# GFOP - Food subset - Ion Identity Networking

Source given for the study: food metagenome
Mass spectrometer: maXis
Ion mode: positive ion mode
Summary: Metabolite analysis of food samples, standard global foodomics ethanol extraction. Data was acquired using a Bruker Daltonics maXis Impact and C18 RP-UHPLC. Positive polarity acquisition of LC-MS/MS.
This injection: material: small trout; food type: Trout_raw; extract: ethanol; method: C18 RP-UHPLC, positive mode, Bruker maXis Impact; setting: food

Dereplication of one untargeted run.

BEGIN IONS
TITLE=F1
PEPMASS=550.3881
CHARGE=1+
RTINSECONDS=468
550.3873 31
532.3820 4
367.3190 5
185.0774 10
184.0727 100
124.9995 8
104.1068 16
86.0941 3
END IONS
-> Lipid: LPC 20:1 (C28H56NO7P, [M+H]+).
Peak formulas, by exact mass: 104.1068: C5H14NO+ | 124.9995: C2H6O4P+ | 367.3190: C23H43O3+ | 550.3873: C28H57NO7P+ (precursor)

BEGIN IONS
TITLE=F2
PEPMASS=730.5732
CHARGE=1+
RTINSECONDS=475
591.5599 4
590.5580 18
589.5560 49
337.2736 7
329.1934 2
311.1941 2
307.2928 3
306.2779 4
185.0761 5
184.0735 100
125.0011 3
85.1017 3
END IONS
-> Ion formula C41H81NO7P+; adduct and structure open. Class: Glycerophospholipids. (p = 0.99).
Peak formulas, by exact mass: 337.2736: C21H37O3+ | 589.5560: C39H73O3+

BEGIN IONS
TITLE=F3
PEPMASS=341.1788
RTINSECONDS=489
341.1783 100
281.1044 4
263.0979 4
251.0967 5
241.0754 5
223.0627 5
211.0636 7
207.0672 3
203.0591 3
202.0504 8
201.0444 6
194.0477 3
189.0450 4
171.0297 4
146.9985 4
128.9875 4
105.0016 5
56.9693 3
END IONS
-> No annotation.

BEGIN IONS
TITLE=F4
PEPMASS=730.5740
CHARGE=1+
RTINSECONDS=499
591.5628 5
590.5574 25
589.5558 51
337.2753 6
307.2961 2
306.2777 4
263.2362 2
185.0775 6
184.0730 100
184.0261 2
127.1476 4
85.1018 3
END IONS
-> Ion formula C41H81NO7P+; adduct and structure open. Class: Glycerophospholipids. (p = 0.99).
Peak formulas, by exact mass: 589.5558: C39H73O3+

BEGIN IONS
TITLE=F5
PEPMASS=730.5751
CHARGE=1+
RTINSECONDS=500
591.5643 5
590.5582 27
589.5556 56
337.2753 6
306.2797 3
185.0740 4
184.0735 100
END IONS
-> Ion formula C41H81NO7P+; adduct and structure open. Class: Glycerophospholipids. (p = 0.99).
Peak formulas, by exact mass: 589.5556: C39H73O3+
